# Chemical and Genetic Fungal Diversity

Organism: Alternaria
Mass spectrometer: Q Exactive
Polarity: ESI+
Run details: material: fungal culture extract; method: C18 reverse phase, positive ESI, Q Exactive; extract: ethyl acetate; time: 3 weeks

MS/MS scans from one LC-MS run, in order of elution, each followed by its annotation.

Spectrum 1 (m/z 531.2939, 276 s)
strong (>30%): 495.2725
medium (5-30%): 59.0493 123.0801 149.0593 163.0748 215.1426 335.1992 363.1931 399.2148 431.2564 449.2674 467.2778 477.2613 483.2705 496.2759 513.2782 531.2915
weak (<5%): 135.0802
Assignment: The ion is C30H43O8+.
Peaks:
  531.2915 = C30H43O8+ precursor
  495.2725 = C30H39O6+
  477.2613 = C30H37O5+
  467.2778 = C29H39O5+
  449.2674 = C29H37O4+
  431.2564 = C29H35O3+
  399.2148 = C24H31O5+
  335.1992 = C23H27O2+
  215.1426 = C15H19O+
  163.0748 = C10H11O2+
  149.0593 = C9H9O2+
  135.0802 = C9H11O+
  123.0801 = C8H11O+
  59.0493 = C3H7O+

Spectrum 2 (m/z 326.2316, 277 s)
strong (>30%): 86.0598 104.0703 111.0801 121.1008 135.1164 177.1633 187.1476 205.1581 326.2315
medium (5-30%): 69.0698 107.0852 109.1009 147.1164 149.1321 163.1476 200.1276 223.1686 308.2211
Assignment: The ion is C18H32NO4+.
Peaks:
  326.2315 = C18H32NO4+ precursor
  308.2211 = C18H30NO3+
  223.1686 = C14H23O2+
  205.1581 = C14H21O+
  200.1276 = C10H18NO3+
  177.1633 = C13H21+
  163.1476 = C12H19+
  149.1321 = C11H17+
  147.1164 = C11H15+
  135.1164 = C10H15+
  111.0801 = C7H11O+
  109.1009 = C8H13+
  107.0852 = C8H11+
  104.0703 = C4H10NO2+
  86.0598 = C4H8NO+
  69.0698 = C5H9+

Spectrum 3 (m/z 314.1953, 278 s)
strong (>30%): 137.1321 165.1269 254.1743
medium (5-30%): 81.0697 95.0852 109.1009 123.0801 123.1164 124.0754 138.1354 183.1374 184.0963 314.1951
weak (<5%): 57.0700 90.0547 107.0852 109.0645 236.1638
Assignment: Likely formula C16H27NO5 ([M+H]+, ion C16H28NO5+).
Peaks:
  314.1951 = C16H28NO5+ precursor
  254.1743 = C14H24NO3+
  236.1638 = C14H22NO2+
  184.0963 = C9H14NO3+
  183.1374 = C11H19O2+
  165.1269 = C11H17O+
  137.1321 = C10H17+
  124.0754 = C7H10NO+
  123.0801 = C8H11O+
  109.1009 = C8H13+
  109.0645 = C7H9O+
  107.0852 = C8H11+
  95.0852 = C7H11+
  90.0547 = C3H8NO2+
  81.0697 = C6H9+
  57.0700 = C4H9+

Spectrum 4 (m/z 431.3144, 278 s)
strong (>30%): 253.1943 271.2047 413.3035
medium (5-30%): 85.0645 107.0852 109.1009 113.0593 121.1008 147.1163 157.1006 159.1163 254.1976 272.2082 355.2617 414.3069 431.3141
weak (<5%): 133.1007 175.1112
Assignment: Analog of diosgenin (CC1CCC2(OC1)OC1CC3C4CC=C5CC(O)CCC5(C)C4CCC3(C)C1C2C); mass difference +15.9949, +O. 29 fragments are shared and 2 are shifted. Ion C27H43O4+, neutral C27H42O4. Probably an extra oxygen (hydroxylated or oxidized form); the site is not known. The scaffold is a hypothesis.
Peaks:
  431.3141 = C27H43O4+ precursor
  271.2047 = C19H27O+
  253.1943 = C19H25+
  175.1112 = C12H15O+
  159.1163 = C12H15+
  157.1006 = C12H13+
  147.1163 = C11H15+
  133.1007 = C10H13+
  109.1009 = C8H13+
  107.0852 = C8H11+

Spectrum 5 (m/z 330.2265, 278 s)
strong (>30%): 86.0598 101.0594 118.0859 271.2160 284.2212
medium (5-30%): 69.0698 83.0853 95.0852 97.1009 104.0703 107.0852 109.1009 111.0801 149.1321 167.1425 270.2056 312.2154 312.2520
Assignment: Likely formula C17H31NO5 ([M+H]+, ion C17H32NO5+).
Peaks:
  312.2154 = C17H30NO4+
  284.2212 = C16H30NO3+
  270.2056 = C15H28NO3+
  167.1425 = C11H19O+
  149.1321 = C11H17+
  118.0859 = C5H12NO2+
  111.0801 = C7H11O+
  109.1009 = C8H13+
  107.0852 = C8H11+
  104.0703 = C4H10NO2+
  101.0594 = C5H9O2+
  97.1009 = C7H13+
  95.0852 = C7H11+
  86.0598 = C4H8NO+
  83.0853 = C6H11+
  69.0698 = C5H9+
Candidates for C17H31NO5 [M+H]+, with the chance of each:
  O=C(O)CCCCCCCCCCCC(=O)NCCCC(=O)O (in silico), p=0.07
  12-[(1-carboxy-2-methylpropyl)amino]-12-oxododecanoic acid, CC(C)C(NC(=O)CCCCCCCCCCC(=O)O)C(=O)O (in silico), p=0.06
  glutamate dodecanoic acid, CCCCCCCCCCCC(=O)NC(CCC(=O)O)C(=O)O, p=0.03
  other, p=0.84
